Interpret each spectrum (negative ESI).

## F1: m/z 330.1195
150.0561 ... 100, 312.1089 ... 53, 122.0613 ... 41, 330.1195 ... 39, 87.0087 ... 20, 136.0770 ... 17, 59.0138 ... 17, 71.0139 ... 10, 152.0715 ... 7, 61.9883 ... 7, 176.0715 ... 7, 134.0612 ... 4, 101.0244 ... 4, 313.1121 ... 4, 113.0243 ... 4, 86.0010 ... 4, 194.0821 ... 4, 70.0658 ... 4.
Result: Likely formula C14H21NO8 ([M-H]-, ion C14H20NO8-). Confidence 0.98. Collision energy 27.5.
Candidates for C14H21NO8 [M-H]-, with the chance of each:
  Pyridoxine + O-Hex, Cc1ncc(COC2OC(CO)C(O)C(O)C2O)c(CO)c1O (0.26)
  Cc1ncc(COC2(CO)OC(CO)C(O)C2O)c(CO)c1O (0.12)
  Cc1ncc(COCC2OC(O)C(O)C(O)C2O)c(CO)c1O (0.07)
  something else (0.55)
Assigned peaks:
  59.0138 C2H3O2-
  71.0139 C3H3O2-
  87.0087 C3H3O3-
  101.0244 C4H5O3-
  113.0243 C5H5O3-
  122.0613 C7H8NO-
  134.0612 C8H8NO-
  136.0770 C8H10NO-
  150.0561 C8H8NO2-
  152.0715 C8H10NO2-
  176.0715 C10H10NO2-
  312.1089 C14H18NO7-
  330.1195 C14H20NO8- (precursor)

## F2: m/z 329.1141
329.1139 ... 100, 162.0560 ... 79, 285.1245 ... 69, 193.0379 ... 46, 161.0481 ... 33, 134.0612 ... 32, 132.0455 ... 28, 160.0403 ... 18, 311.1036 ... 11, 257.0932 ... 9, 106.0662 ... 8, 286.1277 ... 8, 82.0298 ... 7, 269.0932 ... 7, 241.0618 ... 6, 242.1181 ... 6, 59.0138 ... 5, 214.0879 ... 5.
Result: Likely formula C17H18N2O5 ([M-H]-, ion C17H17N2O5-). Confidence 0.98. Collision energy 27.5.
Assigned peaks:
  59.0138 C2H3O2-
  82.0298 C4H4NO-
  106.0662 C7H8N-
  132.0455 C8H6NO-
  134.0612 C8H8NO-
  160.0403 C9H6NO2-
  161.0481 C9H7NO2-•
  162.0560 C9H8NO2-
  193.0379 C9H7NO4-•
  214.0879 C13H12NO2-
  241.0618 C13H9N2O3-
  257.0932 C14H13N2O3-
  269.0932 C15H13N2O3-
  285.1245 C16H17N2O3-
  329.1139 C17H17N2O5- (precursor)

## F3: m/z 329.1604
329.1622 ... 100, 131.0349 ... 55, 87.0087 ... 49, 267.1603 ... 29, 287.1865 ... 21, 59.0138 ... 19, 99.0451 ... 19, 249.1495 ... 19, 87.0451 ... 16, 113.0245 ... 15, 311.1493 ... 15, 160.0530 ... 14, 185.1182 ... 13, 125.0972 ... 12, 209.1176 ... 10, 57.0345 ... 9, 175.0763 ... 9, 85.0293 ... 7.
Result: Likely formula C16H26O7 ([M-H]-, ion C16H25O7-). Confidence 0.96. Collision energy 27.5.
Assigned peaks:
  57.0345 C3H5O-
  59.0138 C2H3O2-
  85.0293 C4H5O2-
  87.0087 C3H3O3-
  87.0451 C4H7O2-
  99.0451 C5H7O2-
  113.0245 C5H5O3-
  125.0972 C8H13O-
  131.0349 C5H7O4-
  160.0530 C10H8O2-•
  175.0763 C11H11O2-
  185.1182 C10H17O3-
  249.1495 C15H21O3-
  267.1603 C15H23O4-
  329.1622 C16H25O7- (precursor)

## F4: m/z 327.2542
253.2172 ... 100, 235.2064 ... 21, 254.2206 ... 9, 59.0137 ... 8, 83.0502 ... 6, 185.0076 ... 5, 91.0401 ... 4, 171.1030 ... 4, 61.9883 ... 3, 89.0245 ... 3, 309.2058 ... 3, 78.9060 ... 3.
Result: Composition C19H35O4-; not identified further. Likely class: Glycerolipids. Confidence 1.00. Collision energy 27.5.
Assigned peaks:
  59.0137 C2H3O2-
  83.0502 C5H7O-
  253.2172 C16H29O2-

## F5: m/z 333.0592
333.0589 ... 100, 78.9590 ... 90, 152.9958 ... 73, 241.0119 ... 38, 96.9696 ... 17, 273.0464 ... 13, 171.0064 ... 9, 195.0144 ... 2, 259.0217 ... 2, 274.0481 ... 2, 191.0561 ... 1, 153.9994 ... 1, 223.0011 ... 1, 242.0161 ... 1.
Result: Likely formula C9H19O11P ([M-H]-, ion C9H18O11P-). Confidence 0.98. Collision energy 27.5.
Candidates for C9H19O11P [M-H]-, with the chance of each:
  Glycerylphosphoinositol, O=P(O)(OCC(O)CO)OC1C(O)C(O)C(O)C(O)C1O (0.49)
  O=P(O)(OCC(O)CO)OC1OC(CO)C(O)C(O)C1O (0.07)
  O=P(O)(OC(CO)CO)OC1C(O)C(O)C(O)C(O)C1O (in silico) (0.03)
  something else (0.41)
Assigned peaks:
  78.9590 O3P-
  96.9696 H2O4P-
  152.9958 C3H6O5P-
  171.0064 C3H8O6P-
  241.0119 C6H10O8P-
  333.0589 C9H18O11P- (precursor)

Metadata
Organism listed for the study: Broussonetia papyrifera
Acquired on: Q Exactive
Data set: Reference metabolome of Broussonetia papyrifera, several tissues, redundant spectra removed
